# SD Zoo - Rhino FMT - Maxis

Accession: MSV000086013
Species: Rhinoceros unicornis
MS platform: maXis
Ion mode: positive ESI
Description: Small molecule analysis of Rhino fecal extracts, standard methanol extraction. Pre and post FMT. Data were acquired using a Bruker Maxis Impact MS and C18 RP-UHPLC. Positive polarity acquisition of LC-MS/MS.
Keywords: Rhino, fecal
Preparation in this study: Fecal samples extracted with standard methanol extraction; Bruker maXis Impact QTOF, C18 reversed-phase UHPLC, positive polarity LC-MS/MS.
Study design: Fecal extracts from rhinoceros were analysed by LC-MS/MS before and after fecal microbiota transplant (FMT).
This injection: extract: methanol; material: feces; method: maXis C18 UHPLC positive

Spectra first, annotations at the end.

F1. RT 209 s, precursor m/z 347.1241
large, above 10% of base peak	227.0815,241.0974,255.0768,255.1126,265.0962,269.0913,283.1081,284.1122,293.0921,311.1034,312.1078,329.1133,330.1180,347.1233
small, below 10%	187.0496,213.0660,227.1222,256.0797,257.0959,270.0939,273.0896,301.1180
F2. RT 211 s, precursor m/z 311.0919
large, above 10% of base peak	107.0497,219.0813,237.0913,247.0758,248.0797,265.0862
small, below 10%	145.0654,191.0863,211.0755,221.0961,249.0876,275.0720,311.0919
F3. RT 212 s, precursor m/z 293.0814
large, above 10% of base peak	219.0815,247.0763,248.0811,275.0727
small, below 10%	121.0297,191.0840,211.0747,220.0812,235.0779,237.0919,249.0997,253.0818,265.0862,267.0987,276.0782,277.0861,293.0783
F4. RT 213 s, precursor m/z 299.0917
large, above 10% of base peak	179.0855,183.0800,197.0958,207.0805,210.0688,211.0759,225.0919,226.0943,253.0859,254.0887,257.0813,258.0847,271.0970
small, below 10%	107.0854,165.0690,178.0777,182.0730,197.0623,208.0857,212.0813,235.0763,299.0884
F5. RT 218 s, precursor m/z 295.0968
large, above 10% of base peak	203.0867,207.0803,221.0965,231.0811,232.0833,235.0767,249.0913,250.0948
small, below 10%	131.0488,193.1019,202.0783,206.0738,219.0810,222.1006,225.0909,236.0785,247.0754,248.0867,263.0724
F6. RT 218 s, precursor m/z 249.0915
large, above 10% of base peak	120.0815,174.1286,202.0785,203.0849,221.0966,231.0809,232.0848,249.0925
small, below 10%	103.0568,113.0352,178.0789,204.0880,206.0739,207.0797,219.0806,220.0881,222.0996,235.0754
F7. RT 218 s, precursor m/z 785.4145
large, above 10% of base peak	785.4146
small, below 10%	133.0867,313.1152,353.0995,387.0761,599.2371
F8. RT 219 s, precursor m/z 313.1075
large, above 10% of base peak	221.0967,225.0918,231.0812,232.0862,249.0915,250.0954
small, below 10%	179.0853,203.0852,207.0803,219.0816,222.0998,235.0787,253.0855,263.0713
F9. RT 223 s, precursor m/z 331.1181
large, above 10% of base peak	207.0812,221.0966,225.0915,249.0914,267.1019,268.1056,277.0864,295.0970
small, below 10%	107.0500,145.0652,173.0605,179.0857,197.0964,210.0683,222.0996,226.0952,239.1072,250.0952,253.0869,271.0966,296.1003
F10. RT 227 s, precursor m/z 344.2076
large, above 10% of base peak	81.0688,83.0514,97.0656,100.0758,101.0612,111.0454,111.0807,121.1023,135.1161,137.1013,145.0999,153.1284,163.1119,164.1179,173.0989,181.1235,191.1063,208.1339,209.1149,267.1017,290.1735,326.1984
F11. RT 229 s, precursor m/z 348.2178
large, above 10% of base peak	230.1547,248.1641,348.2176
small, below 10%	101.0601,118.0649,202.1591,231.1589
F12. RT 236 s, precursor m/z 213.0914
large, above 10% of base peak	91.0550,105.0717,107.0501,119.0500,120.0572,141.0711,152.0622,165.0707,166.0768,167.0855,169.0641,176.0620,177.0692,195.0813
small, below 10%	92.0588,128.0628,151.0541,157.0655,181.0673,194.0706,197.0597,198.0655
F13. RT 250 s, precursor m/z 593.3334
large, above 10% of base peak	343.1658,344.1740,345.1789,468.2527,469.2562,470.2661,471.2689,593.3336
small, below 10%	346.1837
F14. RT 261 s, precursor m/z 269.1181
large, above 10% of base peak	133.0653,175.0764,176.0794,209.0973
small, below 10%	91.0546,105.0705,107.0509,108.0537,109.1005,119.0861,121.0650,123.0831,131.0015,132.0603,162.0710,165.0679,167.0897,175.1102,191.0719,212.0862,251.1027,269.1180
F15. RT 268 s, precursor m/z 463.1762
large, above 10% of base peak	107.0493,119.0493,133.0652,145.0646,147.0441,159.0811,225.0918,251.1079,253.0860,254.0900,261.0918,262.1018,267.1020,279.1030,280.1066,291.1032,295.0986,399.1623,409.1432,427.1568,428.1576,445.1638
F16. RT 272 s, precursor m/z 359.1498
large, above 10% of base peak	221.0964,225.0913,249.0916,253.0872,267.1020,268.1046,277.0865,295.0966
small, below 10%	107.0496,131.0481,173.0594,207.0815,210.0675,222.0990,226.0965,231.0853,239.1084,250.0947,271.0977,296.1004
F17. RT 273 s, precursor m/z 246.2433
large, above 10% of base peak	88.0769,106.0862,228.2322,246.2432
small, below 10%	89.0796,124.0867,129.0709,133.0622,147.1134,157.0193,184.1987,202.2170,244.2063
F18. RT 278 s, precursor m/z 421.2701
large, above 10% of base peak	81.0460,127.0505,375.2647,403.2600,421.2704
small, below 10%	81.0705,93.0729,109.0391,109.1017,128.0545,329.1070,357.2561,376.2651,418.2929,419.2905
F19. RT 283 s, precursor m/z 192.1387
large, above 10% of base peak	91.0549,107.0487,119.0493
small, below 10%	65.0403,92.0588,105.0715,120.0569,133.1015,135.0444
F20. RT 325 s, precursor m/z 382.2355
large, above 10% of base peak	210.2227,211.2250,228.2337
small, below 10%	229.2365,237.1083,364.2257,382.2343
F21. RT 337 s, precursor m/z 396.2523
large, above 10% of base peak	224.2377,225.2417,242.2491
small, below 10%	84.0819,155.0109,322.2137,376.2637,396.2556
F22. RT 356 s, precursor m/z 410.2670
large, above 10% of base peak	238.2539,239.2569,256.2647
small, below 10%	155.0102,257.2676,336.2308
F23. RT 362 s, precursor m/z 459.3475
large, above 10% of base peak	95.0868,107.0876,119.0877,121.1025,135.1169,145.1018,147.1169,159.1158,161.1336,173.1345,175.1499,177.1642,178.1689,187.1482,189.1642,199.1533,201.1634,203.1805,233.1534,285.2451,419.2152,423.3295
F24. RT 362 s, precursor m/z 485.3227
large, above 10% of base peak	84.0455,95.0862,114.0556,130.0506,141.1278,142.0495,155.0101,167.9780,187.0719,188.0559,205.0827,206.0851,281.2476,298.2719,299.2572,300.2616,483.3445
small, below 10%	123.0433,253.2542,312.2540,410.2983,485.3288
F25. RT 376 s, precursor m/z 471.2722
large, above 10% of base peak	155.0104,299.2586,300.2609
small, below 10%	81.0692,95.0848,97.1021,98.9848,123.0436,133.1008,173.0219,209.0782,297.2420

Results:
F1 (347.1241): C17H19N2O6+; most likely C17H18N2O6 as [M+H]+. No structure assigned.
Structure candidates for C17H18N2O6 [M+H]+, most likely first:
- O=Cc1cc(CCC(=O)O)c(Cc2[nH]c(C=O)cc2CCC(=O)O)[nH]1: 0.20
- something else: 0.80
F2 (311.0919): Fragment formulas: 247.0758 C17H11O2+, 219.0813 C16H11O+. C18H15O5+; most likely C18H14O5 as [M+H]+. No structure assigned.
F3 (293.0814): Peaks explained: 275.0727 C18H11O3+, 247.0763 C17H11O2+, 219.0815 C16H11O+. Composition C18H13O4+; not identified further.
Structure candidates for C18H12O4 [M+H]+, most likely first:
- 2,3-bis(4-hydroxyphenyl)cyclohexa-2,5-diene-1,4-dione, O=C1C=CC(=O)C(c2ccc(O)cc2)=C1c1ccc(O)cc1: 0.06
- 4,5,9-trihydroxy-2-methylbenzo[b]fluoren-10-one, Cc1cc(O)c2c(c1)C=C1C(=O)c3c(O)cccc3C(O)=C12: 0.04
- something else: 0.90
F4 (299.0917): Peaks explained: 257.0813 C15H13O4+, 253.0859 C16H13O3+, 225.0919 C15H13O2+, 211.0759 C14H11O2+, 207.0805 C15H11O+, 183.0800 C13H11O+. Composition C17H15O5+; not identified further. May be an in-source fragment.
F5 (295.0968): Assigned ions: 249.0913 C17H13O2+, 231.0811 C17H11O+, 221.0965 C16H13O+, 203.0867 C16H11+. Composition C18H15O4+; not identified further.
F6 (249.0915): Fragments: 231.0809 C17H11O+, 203.0849 C16H11+. Formula only (level 4): ion C17H13O2+; adduct uncertain. Possibly an in-source product of F5.
F7 (785.4145): Not annotated.
F8 (313.1075): Fragments: 253.0855 C16H13O3+, 249.0915 C17H13O2+, 231.0812 C17H11O+, 225.0918 C15H13O2+, 221.0967 C16H13O+, 219.0816 C16H11O+. C18H17O5+; most likely C18H16O5 as [M+H]+. No structure assigned.
F9 (331.1181): C18H19O6+; most likely C18H18O6 as [M+H]+. No structure assigned.
F10 (344.2076): Fragments: 181.1235 C11H17O2+, 100.0758 C5H10NO+. Composition C17H30NO6+; not identified further.
F11 (348.2178): Composition C20H30NO4+; not identified further.
F12 (213.0914): C14H13O2+; most likely C14H12O2 as [M+H]+. No structure assigned.
Structure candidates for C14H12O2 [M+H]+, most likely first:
- 3-[(E)-2-(4-hydroxyphenyl)ethenyl]phenol, Oc1ccc(C=Cc2cccc(O)c2)cc1: 0.08
- stilbene-4,4'-diol, Oc1ccc(C=Cc2ccc(O)cc2)cc1: 0.07
- something else: 0.85
F13 (593.3334): Main product ions: 470.2661 C26H36N3O5+, 343.1658 C19H23N2O4+. C33H45N4O6+; most likely C33H44N4O6 as [M+H]+. No structure assigned. Class: Tetrapyrroles and derivatives.
Structure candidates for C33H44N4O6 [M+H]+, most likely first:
- Urobilinogen, CCC1=C(C)C(Cc2[nH]c(Cc3[nH]c(CC4NC(=O)C(C)=C4CC)c(C)c3CCC(=O)O)c(CCC(=O)O)c2C)NC1=O: 0.49
- CCC1=C(C)C(Cc2[nH]c(Cc3[nH]c(CC4NC(=O)C(CC)=C4C)c(C)c3CCC(=O)O)c(CCC(=O)O)c2C)NC1=O: 0.03
- CCC=C(C)C(Cc1[nH]c(C=C2N=C(CC3NC(=O)C(C)=C3CC)C(C)=C2CCC(=O)O)c(CCC(=O)O)c1C)NC=O: 0.03
- something else: 0.45
F14 (269.1181): Fragment formulas: 209.0973 C15H13O+, 175.0764 C11H11O2+, 133.0653 C9H9O+, 119.0861 C9H11+, 105.0705 C8H9+, 91.0546 C7H7+. Composition C17H17O3+; not identified further.
Structure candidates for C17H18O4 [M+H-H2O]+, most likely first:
- Diphenolic acid, CC(CCC(=O)O)(c1ccc(O)cc1)c1ccc(O)cc1: 0.30
- something else: 0.70
F15 (463.1762): Main product ions: 253.0860 C16H13O3+, 133.0652 C9H9O+. Composition C27H27O7+; not identified further.
F16 (359.1498): C20H23O6+; most likely C20H22O6 as [M+H]+. No structure assigned.
F17 (246.2433): Assigned ions: 228.2322 C14H30NO+, 202.2170 C12H28NO+. Composition C14H32NO2+; not identified further. Class: Fatty Acyls.
F18 (421.2701): Fragments: 375.2647 C22H35N2O3+, 127.0505 C5H7N2O2+. Composition C23H37N2O5+; not identified further.
F19 (192.1387): Fragment formulas: 133.1015 C10H13+, 119.0493 C8H7O+, 107.0487 C7H7O+, 91.0549 C7H7+. Composition C12H18NO+; not identified further. Class: Benzene and substituted derivatives.
F20 (382.2355): Peaks explained: 364.2257 C17H35NO5P+, 228.2337 C14H30NO+, 210.2227 C14H28N+. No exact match. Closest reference: LPE O-16:1 ([M+H]+ 438.2979), shifted by -56.0626 (-C4H8). So [M+H]+ of C17H36NO6P. Suggests C4H8 fewer (shorter chain). Treat the relationship as a lead only.
F21 (396.2523): Assigned ions: 242.2491 C15H32NO+, 224.2377 C15H30N+. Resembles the [M+H]+ spectrum of LPE O-16:1 (m/z 438.2979); the precursor differs by -C3H6. Formula C18H38NO6P, [M+H]+. Suggests C3H6 fewer (shorter chain). The scaffold is a hypothesis.
F22 (410.2670): Lipid LPE O-14:1 (C19H40NO6P, [M+H]+); chains and positions are not fixed.
F23 (459.3475): Peaks explained: 285.2451 C17H33O3+, 233.1534 C15H21O2+, 201.1634 C15H21+, 187.1482 C14H19+, 177.1642 C13H21+, 147.1169 C11H15+. C29H47O4+; most likely C29H46O4 as [M+H]+. No structure assigned. Class: Prenol lipids.
F24 (485.3227): Assigned ions: 205.0827 C7H13N2O5+, 142.0495 C6H8NO3+, 130.0506 C5H8NO3+. C25H45N2O7+; most likely C25H44N2O7 as [M+H]+. No structure assigned. Class: Carboxylic acids and derivatives.
F25 (471.2722): Fragments: 299.2586 C18H35O3+, 297.2420 C18H33O3+, 155.0104 C3H8O5P+, 95.0848 C7H11+. Lipid LPG 15:0 (C21H43O9P, [M+H]+); chains and positions are not fixed.
